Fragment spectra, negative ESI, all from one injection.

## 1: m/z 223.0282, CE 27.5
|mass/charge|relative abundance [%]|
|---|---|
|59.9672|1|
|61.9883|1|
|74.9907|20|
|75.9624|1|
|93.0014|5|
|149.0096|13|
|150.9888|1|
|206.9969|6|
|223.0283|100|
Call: Best formula C7H12O6S as [M-H]-; not identified further.
Peak assignments: 223.0283 precursor; 206.9969 C6H7O6S- (loss of CH4); 149.0096 C4H5O6- (loss of C3H6S); 93.0014 C2H5O2S-; 74.9907 C2H3OS-

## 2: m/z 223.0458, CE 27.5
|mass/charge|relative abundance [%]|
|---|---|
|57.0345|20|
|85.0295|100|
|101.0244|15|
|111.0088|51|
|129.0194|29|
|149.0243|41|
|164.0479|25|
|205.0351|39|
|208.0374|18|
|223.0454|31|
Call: Likely formula C7H12O8 ([M-H]-, ion C7H11O8-). Class: Organooxygen compounds. (p = 0.96).
Structure candidates for C7H12O8 [M-H]-, most likely first: 2,3,5-trihydroxy-4-methoxyhexanedioic acid, COC(C(O)C(=O)O)C(O)C(O)C(=O)O 0.40; 2,3,5,6-tetrahydroxyheptanedioic acid, O=C(O)C(O)C(O)CC(O)C(O)C(=O)O 0.05; 2,3,4,5-tetrahydroxy-3-methylhexanedioic acid, CC(O)(C(O)C(=O)O)C(O)C(O)C(=O)O 0.04; 2,3,4,5-tetrahydroxy-2-methylhexanedioic acid, CC(O)(C(=O)O)C(O)C(O)C(O)C(=O)O 0.03; none of these 0.48
Peak assignments: 223.0454 precursor; 205.0351 C7H9O7- (loss of H2O); 129.0194 C5H5O4- (loss of C2H6O4); 111.0088 C5H3O3-; 101.0244 C4H5O3-; 85.0295 C4H5O2-; 57.0345 C3H5O-

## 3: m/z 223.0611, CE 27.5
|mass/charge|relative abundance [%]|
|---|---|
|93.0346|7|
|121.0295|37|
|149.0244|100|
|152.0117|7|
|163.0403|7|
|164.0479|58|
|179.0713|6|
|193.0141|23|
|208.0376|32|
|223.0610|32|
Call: Level 2: Sinapic acid | C11H12O5 | [M-H]- | COc1cc(C=CC(=O)O)cc(OC)c1O. (Cinnamic acids and derivatives).
Peak assignments: 223.0610 precursor; 208.0376 C10H8O5-•; 193.0141 C9H5O5- (loss of C2H6); 179.0713 C10H11O3- (loss of CO2); 164.0479 C9H8O3-•; 163.0403 C9H7O3- coumarate; 149.0244 C8H5O3- (loss of C3H6O2); 121.0295 C7H5O2-; 93.0346 C6H5O-

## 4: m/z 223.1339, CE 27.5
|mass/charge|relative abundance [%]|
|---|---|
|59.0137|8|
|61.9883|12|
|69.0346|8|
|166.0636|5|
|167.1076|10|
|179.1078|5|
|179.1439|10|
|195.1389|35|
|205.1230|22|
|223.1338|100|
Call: Ion formula C13H19O3-; adduct and structure open. Class: Fatty Acyls. (p = 1.00).
Peak assignments: 223.1338 precursor; 205.1230 C13H17O2- (loss of H2O); 195.1389 C12H19O2- (loss of CO); 179.1439 C12H19O- (loss of CO2); 179.1078 C11H15O2- (loss of C2H4O); 167.1076 C10H15O2- (loss of C3H4O); 166.0636 C9H10O3-•; 69.0346 C4H5O-; 59.0137 C2H3O2-

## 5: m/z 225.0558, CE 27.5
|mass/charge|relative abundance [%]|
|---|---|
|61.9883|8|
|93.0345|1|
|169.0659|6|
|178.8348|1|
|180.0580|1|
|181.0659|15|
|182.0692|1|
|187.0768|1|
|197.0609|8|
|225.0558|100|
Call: Ion formula C14H9O3-; adduct and structure open. (p = 1.00).
Peak assignments: 225.0558 precursor; 197.0609 C13H9O2- (loss of CO); 181.0659 C13H9O- (loss of CO2); 169.0659 C12H9O- (loss of C2O2); 93.0345 C6H5O-

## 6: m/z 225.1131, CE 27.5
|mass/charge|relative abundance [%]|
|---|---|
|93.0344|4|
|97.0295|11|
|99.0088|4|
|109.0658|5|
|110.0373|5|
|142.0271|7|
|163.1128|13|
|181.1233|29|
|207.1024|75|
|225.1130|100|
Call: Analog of 5-(4-methyl-5-oxo-2H-furan-3-yl)pentanoic acid (CC1=C(CCCCC(=O)O)COC1=O); mass difference +28.0313, +C2H4. Formula C12H18O4, [M-H]-. The scaffold is a hypothesis.
Peak assignments: 225.1130 precursor; 207.1024 C12H15O3- (loss of H2O); 181.1233 C11H17O2- (loss of CO2); 163.1128 C11H15O- (loss of CH2O3); 109.0658 C7H9O-; 97.0295 C5H5O2-

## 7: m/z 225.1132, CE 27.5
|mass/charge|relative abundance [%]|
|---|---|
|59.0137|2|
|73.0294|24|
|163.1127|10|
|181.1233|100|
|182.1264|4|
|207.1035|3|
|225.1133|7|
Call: Likely formula C12H18O4 ([M-H]-, ion C12H17O4-). (p = 0.98).
Peak assignments: 225.1133 precursor; 181.1233 C11H17O2- (loss of CO2); 163.1127 C11H15O- (loss of CH2O3); 73.0294 C3H5O2-

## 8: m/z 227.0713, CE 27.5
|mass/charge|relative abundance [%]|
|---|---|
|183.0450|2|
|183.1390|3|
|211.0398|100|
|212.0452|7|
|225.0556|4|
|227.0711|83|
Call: Ion formula C14H11O3-; adduct and structure open. (p = 0.99).
Peak assignments: 227.0711 precursor; 211.0398 C13H7O3- (loss of CH4)

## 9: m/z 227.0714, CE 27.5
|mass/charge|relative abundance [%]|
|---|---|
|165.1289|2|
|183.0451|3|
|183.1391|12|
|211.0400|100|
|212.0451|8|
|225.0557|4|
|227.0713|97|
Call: Ion formula C14H11O3-; adduct and structure open. (p = 0.99).
Peak assignments: 227.0713 precursor; 211.0400 C13H7O3- (loss of CH4)

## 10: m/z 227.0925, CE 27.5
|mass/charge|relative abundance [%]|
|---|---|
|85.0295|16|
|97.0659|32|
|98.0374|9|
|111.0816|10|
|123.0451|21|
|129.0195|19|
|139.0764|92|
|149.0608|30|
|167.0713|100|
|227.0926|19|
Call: Ion formula C11H15O5-; adduct and structure open. (p = 1.00).
Peak assignments: 227.0926 precursor; 167.0713 C9H11O3- (loss of C2H4O2); 149.0608 C9H9O2- (loss of C2H6O3); 139.0764 C8H11O2- (loss of C3H4O3); 129.0195 C5H5O4- (loss of C6H10O); 123.0451 C7H7O2-; 111.0816 C7H11O-; 97.0659 C6H9O-; 85.0295 C4H5O2-

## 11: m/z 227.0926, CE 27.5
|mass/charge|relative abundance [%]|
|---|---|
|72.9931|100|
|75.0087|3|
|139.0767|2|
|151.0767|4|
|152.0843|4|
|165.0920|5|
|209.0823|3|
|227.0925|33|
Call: Likely formula C11H16O5 ([M-H]-, ion C11H15O5-). (p = 0.99).
Structure candidates for C11H16O5 [M-H]-, most likely first: CC1=CC(=O)CC(C)(C)C1(O)C(O)C(=O)O (in silico) 0.15; none of these 0.85
Peak assignments: 227.0925 precursor; 165.0920 C10H13O2- (loss of CH2O3); 72.9931 C2HO3-

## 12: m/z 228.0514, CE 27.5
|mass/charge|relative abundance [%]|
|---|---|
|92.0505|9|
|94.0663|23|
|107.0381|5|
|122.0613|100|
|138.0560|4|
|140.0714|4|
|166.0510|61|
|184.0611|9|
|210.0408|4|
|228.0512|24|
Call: Likely formula C9H11NO6 ([M-H]-, ion C9H10NO6-). Class: Carboxylic acids and derivatives. (p = 0.99).
Structure candidates for C9H11NO6 [M-H]-, most likely first: 2-aminobicyclo[3.1.0]hexane-2,4,6-tricarboxylic acid, NC1(C(=O)O)CC(C(=O)O)C2C(C(=O)O)C21 0.16; 5-(L-alanin-3-yl)-2-hydroxy-cis,cis-muconate 6-semialdehyde, NC(CC(C=O)=CC=C(O)C(=O)O)C(=O)O 0.05; 4-(L-alanin-3-yl)-2-hydroxy-cis,cis-muconate 6-semialdehyde, NC(CC(=CC=O)C=C(O)C(=O)O)C(=O)O 0.03; none of these 0.76
Peak assignments: 228.0512 precursor; 210.0408 C9H8NO5- (loss of H2O); 184.0611 C8H10NO4- (loss of CO2); 166.0510 C8H8NO3- (loss of CH2O3); 138.0560 C7H8NO2- (loss of C2H2O4); 122.0613 C7H8NO-; 94.0663 C6H8N-; 92.0505 C6H6N-

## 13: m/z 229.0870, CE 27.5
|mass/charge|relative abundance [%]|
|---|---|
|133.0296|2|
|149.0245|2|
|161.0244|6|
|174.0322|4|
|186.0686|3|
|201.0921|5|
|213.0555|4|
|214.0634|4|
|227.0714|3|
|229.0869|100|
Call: Ion formula C14H13O3-; adduct and structure open. (p = 0.97).
Peak assignments: 229.0869 precursor; 214.0634 C13H10O3-•; 213.0555 C13H9O3- (loss of CH4); 201.0921 C13H13O2- (loss of CO); 186.0686 C12H10O2-•; 174.0322 C10H6O3-•; 161.0244 C9H5O3- (loss of C5H8); 149.0245 C8H5O3- (loss of C6H8); 133.0296 C8H5O2- (loss of C6H8O)

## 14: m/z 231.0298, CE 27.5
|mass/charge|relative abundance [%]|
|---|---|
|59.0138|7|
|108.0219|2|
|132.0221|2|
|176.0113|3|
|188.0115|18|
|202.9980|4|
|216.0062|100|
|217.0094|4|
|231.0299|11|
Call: Likely formula C12H8O5 ([M-H]-, ion C12H7O5-). Class: Coumarins and derivatives. (p = 0.99).
Structure candidates for C12H8O5 [M-H]-, most likely first: 5-Hydroxyxanthotoxin, COc1c2occc2c(O)c2ccc(=O)oc12 0.19; 8-Hydroxybergapten, COc1c2ccoc2c(O)c2oc(=O)ccc12 0.15; COc1c2occc2cc2c(=O)cc(O)oc12 0.08; COc1c2c(cc3oc(=O)ccc13)OC1OC21 0.04; none of these 0.54

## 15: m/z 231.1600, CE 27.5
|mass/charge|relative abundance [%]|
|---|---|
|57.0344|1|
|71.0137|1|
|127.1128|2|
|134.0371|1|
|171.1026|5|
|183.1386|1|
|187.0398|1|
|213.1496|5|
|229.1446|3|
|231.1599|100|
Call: Likely formula C12H24O4 ([M-H]-, ion C12H23O4-). (p = 0.98).
Structure candidates for C12H24O4 [M-H]-, most likely first: 9,10-dihydroxydodecanoic acid, CCC(O)C(O)CCCCCCCC(=O)O 0.22; O=C(O)CCCCCCCC(O)CCCO (in silico) 0.13; 9,11-dihydroxydodecanoic acid, CC(O)CC(O)CCCCCCCC(=O)O 0.08; none of these 0.57
Peak assignments: 231.1599 precursor; 213.1496 C12H21O3- (loss of H2O); 183.1386 C11H19O2- (loss of CH4O2); 171.1026 C9H15O3- (loss of C3H8O); 127.1128 C8H15O-; 71.0137 C3H3O2-; 57.0344 C3H5O-

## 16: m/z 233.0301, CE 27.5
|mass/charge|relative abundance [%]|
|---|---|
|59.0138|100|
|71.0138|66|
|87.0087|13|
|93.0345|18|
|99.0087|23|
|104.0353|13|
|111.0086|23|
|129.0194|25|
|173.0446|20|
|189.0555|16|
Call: Likely formula C8H10O8 ([M-H]-, ion C8H9O8-). (p = 0.95).
Peak assignments: 129.0194 C5H5O4-; 111.0086 C5H3O3-; 99.0087 C4H3O3-; 93.0345 C6H5O-; 87.0087 C3H3O3-; 71.0138 C3H3O2-; 59.0138 C2H3O2-

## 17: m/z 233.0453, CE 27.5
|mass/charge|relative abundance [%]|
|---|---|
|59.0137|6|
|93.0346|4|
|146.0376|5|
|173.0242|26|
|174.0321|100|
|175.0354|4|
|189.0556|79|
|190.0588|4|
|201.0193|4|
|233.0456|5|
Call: Ion formula C12H9O5-; adduct and structure open. (p = 0.99).
Peak assignments: 233.0456 precursor; 189.0556 C11H9O3- (loss of CO2); 174.0321 C10H6O3-•; 93.0346 C6H5O-; 59.0137 C2H3O2-

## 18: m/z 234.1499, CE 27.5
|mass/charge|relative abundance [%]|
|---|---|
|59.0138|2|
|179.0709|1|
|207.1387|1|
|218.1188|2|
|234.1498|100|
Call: Likely formula C14H21NO2 ([M-H]-, ion C14H20NO2-). Class: Benzene and substituted derivatives. (p = 0.98).
Structure candidates for C14H21NO2 [M-H]-, most likely first: 2,6-ditert-butyl-4-nitrosophenol, CC(C)(C)c1cc(N=O)cc(C(C)(C)C)c1O 0.20; none of these 0.80
Peak assignments: 234.1498 precursor; 218.1188 C13H16NO2- (loss of CH4); 207.1387 C13H19O2- (loss of HCN); 59.0138 C2H3O2-

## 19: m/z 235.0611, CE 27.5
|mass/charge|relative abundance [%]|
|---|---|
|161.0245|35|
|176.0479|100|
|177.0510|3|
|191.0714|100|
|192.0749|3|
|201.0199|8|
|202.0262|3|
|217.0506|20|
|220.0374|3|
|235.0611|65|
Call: Ion formula C12H11O5-; adduct and structure open. (p = 1.00).
Peak assignments: 235.0611 precursor; 217.0506 C12H9O4- (loss of H2O); 191.0714 C11H11O3- (loss of CO2); 176.0479 C10H8O3-•; 161.0245 C9H5O3- (loss of C3H6O2)

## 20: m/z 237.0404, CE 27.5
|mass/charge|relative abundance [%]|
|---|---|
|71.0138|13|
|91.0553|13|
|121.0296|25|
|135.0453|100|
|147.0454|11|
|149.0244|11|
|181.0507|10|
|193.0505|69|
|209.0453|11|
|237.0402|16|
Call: Likely formula C11H10O6 ([M-H]-, ion C11H9O6-). (p = 0.93).
Peak assignments: 237.0402 precursor; 209.0453 C10H9O5- (loss of CO); 193.0505 C10H9O4- (loss of CO2); 181.0507 C9H9O4- (loss of C2O2); 149.0244 C8H5O3- (loss of C3H4O3); 147.0454 C9H7O2- (loss of C2H2O4); 135.0453 C8H7O2-; 121.0296 C7H5O2-; 91.0553 C7H7-; 71.0138 C3H3O2-

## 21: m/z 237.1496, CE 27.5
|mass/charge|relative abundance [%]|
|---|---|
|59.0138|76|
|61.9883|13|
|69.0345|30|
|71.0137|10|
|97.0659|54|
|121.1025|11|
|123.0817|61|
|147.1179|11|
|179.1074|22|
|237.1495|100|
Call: Ion formula C14H21O3-; adduct and structure open. Class: Fatty Acyls. (p = 1.00).
Peak assignments: 237.1495 precursor; 179.1074 C11H15O2- (loss of C3H6O); 147.1179 C11H15- (loss of C3H6O3); 123.0817 C8H11O-; 121.1025 C9H13-; 97.0659 C6H9O-; 71.0137 C3H3O2-; 69.0345 C4H5O-; 59.0138 C2H3O2-

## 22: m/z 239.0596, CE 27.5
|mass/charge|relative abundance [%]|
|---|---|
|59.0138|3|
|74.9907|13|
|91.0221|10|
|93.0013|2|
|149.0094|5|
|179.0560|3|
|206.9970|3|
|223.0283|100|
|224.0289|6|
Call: C8H15O6S- fits the precursor and fragments; [M-H]- of C8H16O6S. Structure not assigned.
Peak assignments: 223.0283 C7H11O6S- (loss of CH4); 149.0094 C4H5O6- (loss of C4H10S); 91.0221 C3H7OS-; 74.9907 C2H3OS-

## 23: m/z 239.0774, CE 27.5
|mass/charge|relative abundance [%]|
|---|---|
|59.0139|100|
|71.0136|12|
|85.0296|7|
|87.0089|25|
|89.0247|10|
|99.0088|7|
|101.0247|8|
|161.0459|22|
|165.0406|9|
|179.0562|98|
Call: Ion formula C8H15O8-; adduct and structure open. Class: Organooxygen compounds. (p = 1.00).
Peak assignments: 179.0562 C6H11O6- (loss of C2H4O2); 165.0406 C5H9O6- (loss of C3H6O2); 161.0459 C6H9O5- (loss of C2H6O3); 101.0247 C4H5O3-; 99.0088 C4H3O3-; 89.0247 C3H5O3-; 87.0089 C3H3O3-; 85.0296 C4H5O2-; 71.0136 C3H3O2-; 59.0139 C2H3O2-

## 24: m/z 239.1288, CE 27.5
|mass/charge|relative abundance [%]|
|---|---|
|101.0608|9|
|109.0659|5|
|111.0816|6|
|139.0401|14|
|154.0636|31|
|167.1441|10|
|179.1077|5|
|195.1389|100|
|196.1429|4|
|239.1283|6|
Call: Likely formula C13H20O4 ([M-H]-, ion C13H19O4-). (p = 0.99).
Structure candidates for C13H20O4 [M-H]-, most likely first: CC(C)CC(=O)C1=C(O)C(CC(C)C)OC1=O 0.07; CC(C)(C)C(=O)C1(O)OC(=O)C=C1C(C)(C)C (in silico) 0.07; none of these 0.86
Peak assignments: 239.1283 precursor; 195.1389 C12H19O2- (loss of CO2); 179.1077 C11H15O2- (loss of C2H4O2); 167.1441 C11H19O- (loss of C2O3); 154.0636 C8H10O3-•; 139.0401 C7H7O3-; 111.0816 C7H11O-; 109.0659 C7H9O-; 101.0608 C5H9O2-

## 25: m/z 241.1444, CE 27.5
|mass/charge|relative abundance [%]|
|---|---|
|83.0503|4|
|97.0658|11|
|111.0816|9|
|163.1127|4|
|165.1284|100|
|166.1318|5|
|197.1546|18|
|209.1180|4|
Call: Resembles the [M-H]- spectrum of 9-methoxycarbonyldec-9-enoic acid (C=C(CCCCCCCC(=O)O)C(=O)OC, m/z 227.1289); the precursor differs by +CH2. Formula C13H22O4, [M-H]-. Reads as one more CH2 (methylated form or homolog). The link is tentative.
Peak assignments: 209.1180 C12H17O3- (loss of CH4O); 165.1284 C11H17O- (loss of C2H4O3); 163.1127 C11H15O- (loss of C2H6O3); 111.0816 C7H11O-; 97.0658 C6H9O-; 83.0503 C5H7O-

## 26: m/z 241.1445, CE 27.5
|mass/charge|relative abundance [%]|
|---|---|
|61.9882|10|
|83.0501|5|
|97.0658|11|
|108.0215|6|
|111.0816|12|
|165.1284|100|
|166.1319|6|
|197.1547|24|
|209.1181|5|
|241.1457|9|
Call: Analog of 9-methoxycarbonyldec-9-enoic acid (C=C(CCCCCCCC(=O)O)C(=O)OC); mass difference +14.0157, +CH2. So [M-H]- of C13H22O4. The scaffold is a hypothesis. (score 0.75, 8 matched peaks).
Peak assignments: 241.1457 precursor; 209.1181 C12H17O3- (loss of CH4O); 165.1284 C11H17O- (loss of C2H4O3); 111.0816 C7H11O-; 97.0658 C6H9O-; 83.0501 C5H7O-

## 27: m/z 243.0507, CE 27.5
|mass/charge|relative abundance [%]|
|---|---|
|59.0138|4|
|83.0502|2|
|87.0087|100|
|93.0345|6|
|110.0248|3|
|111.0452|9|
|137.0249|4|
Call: Likely formula C10H12O7 ([M-H]-, ion C10H11O7-). (p = 0.96).
Structure candidates for C10H12O7 [M-H]-, most likely first: C=C(OC1CC(C(=O)O)=CC(O)C1O)C(=O)O 0.43; CC1(C(=O)O)OC2C=C(C(=O)O)CC(O)C2O1 (in silico) 0.05; C=C(OC1C(O)CC=C(C(=O)O)C1O)C(=O)O 0.04; none of these 0.48
Peak assignments: 111.0452 C6H7O2-; 93.0345 C6H5O-; 87.0087 C3H3O3-; 59.0138 C2H3O2-

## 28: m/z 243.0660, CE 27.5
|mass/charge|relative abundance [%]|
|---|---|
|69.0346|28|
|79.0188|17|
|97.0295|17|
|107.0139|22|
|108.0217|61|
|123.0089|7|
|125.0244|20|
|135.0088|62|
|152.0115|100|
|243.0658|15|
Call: Ion formula C14H11O4-; adduct and structure open. Class: Benzene and substituted derivatives. (p = 1.00).
Peak assignments: 243.0658 precursor; 152.0115 C7H4O4-•; 125.0244 C6H5O3-; 108.0217 C6H4O2-•; 97.0295 C5H5O2-; 79.0188 C5H3O-; 69.0346 C4H5O-

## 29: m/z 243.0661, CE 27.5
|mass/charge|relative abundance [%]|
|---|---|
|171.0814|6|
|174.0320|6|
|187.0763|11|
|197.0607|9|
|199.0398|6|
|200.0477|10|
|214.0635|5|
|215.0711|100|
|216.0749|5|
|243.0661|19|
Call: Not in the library, but it fragments like Plumbagin (CC1=CC(=O)c2c(O)cccc2C1=O) offset by +56.0262 = +C3H4O. That gives C14H12O4 ([M-H]-). The scaffold is a hypothesis. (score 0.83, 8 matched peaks).
Peak assignments: 243.0661 precursor; 215.0711 C13H11O3- (loss of CO); 187.0763 C12H11O2- (loss of C2O2); 171.0814 C12H11O- (loss of C2O3)

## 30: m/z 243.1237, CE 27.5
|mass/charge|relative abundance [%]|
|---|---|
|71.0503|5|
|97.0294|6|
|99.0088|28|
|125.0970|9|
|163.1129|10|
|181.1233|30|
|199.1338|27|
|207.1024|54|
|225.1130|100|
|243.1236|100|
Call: C12H20O5, seen as [M-H]-. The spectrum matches 4-Oxododecanedioic acid, O=C(O)CCCCCCCC(=O)CCC(=O)O (MSI level 2). (Organic acids and derivatives / Keto acids and derivatives).
Peak assignments: 243.1236 precursor; 225.1130 C12H17O4- (loss of H2O); 207.1024 C12H15O3- (loss of 2 H2O); 199.1338 C11H19O3- (loss of CO2); 181.1233 C11H17O2- (loss of CH2O3); 163.1129 C11H15O- (loss of CH4O4); 125.0970 C8H13O-; 99.0088 C4H3O3-; 97.0294 C5H5O2-; 71.0503 C4H7O-

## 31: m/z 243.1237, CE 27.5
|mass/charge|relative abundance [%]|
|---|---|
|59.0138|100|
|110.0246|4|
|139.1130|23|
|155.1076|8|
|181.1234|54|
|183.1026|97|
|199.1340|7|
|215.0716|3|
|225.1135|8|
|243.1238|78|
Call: Ion formula C12H19O5-; adduct and structure open. (p = 1.00).
Peak assignments: 243.1238 precursor; 225.1135 C12H17O4- (loss of H2O); 199.1340 C11H19O3- (loss of CO2); 183.1026 C10H15O3- (loss of C2H4O2); 181.1234 C11H17O2- (loss of CH2O3); 155.1076 C9H15O2- (loss of C3H4O3); 139.1130 C9H15O-; 59.0138 C2H3O2-

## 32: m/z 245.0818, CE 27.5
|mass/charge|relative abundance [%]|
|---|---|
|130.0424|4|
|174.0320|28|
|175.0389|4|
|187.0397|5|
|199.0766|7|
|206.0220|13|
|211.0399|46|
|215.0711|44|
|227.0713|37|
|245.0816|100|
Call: Ion formula C14H13O4-; adduct and structure open. Class: Coumarins and derivatives. (p = 1.00).
Peak assignments: 245.0816 precursor; 227.0713 C14H11O3- (loss of H2O); 215.0711 C13H11O3- (loss of CH2O); 211.0399 C13H7O3- (loss of CH6O); 199.0766 C13H11O2- (loss of CH2O2); 187.0397 C11H7O3- (loss of C3H6O); 174.0320 C10H6O3-•

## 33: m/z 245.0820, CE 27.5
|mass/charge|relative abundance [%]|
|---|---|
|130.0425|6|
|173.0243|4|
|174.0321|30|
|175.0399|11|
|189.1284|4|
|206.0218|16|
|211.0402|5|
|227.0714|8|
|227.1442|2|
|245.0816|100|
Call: Ion formula C14H13O4-; adduct and structure open. Class: Coumarins and derivatives. (p = 0.97).
Peak assignments: 245.0816 precursor; 227.0714 C14H11O3- (loss of H2O); 211.0402 C13H7O3- (loss of CH6O); 175.0399 C10H7O3- (loss of C4H6O); 174.0321 C10H6O3-•; 130.0425 C9H6O-•

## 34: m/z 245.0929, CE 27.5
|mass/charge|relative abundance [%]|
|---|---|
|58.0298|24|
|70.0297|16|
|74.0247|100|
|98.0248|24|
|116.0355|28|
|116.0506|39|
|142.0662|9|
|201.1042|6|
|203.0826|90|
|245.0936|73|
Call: C13H14N2O3, seen as [M-H]-. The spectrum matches N-Acetyltryptophan, CC(=O)NC(Cc1c[nH]c2ccccc12)C(=O)O (MSI level 2). (Organic acids and derivatives > Carboxylic acids and derivatives).
Peak assignments: 245.0936 precursor; 203.0826 C11H11N2O2- (loss of C2H2O); 201.1042 C12H13N2O- (loss of CO2); 142.0662 C10H8N-; 116.0506 C8H6N-; 116.0355 C4H6NO3-; 98.0248 C4H4NO2-; 74.0247 C2H4NO2- glycinate; 70.0297 C3H4NO-; 58.0298 C2H4NO-

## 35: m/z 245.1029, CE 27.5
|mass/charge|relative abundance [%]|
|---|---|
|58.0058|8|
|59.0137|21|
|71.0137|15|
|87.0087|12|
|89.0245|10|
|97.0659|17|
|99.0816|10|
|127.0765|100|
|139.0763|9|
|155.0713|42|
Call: Likely formula C11H18O6 ([M-H]-, ion C11H17O6-). (p = 0.98).
Peak assignments: 155.0713 C8H11O3- (loss of C3H6O3); 139.0763 C8H11O2-; 127.0765 C7H11O2-; 99.0816 C6H11O-; 97.0659 C6H9O-; 89.0245 C3H5O3-; 87.0087 C3H3O3-; 71.0137 C3H3O2-; 59.0137 C2H3O2-

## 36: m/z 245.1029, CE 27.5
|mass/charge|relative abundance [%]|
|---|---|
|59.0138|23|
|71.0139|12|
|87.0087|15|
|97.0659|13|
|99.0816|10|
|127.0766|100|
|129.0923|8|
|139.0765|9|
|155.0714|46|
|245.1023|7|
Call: Likely formula C11H18O6 ([M-H]-, ion C11H17O6-). (p = 0.98).
Peak assignments: 245.1023 precursor; 155.0714 C8H11O3- (loss of C3H6O3); 139.0765 C8H11O2-; 129.0923 C7H13O2-; 127.0766 C7H11O2-; 99.0816 C6H11O-; 97.0659 C6H9O-; 87.0087 C3H3O3-; 71.0139 C3H3O2-; 59.0138 C2H3O2-

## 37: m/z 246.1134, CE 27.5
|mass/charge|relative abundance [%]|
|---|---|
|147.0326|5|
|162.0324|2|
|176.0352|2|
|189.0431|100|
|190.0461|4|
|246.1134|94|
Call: Likely formula C14H17NO3 ([M-H]-, ion C14H16NO3-). (p = 0.97).
Peak assignments: 246.1134 precursor; 189.0431 C10H7NO3-•

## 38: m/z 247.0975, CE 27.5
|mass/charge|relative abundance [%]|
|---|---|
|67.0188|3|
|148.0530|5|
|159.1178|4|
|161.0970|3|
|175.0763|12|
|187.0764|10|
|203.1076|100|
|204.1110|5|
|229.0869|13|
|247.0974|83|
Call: Ion formula C14H15O4-; adduct and structure open. (p = 1.00).
Peak assignments: 247.0974 precursor; 229.0869 C14H13O3- (loss of H2O); 203.1076 C13H15O2- (loss of CO2); 187.0764 C12H11O2- (loss of C2H4O2); 175.0763 C11H11O2- (loss of C3H4O2)

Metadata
Species named by the depositors: Ficus carica
MS platform: Q Exactive
Study: Reference metabolome of Ficus carica, several tissues, redundant spectra removed
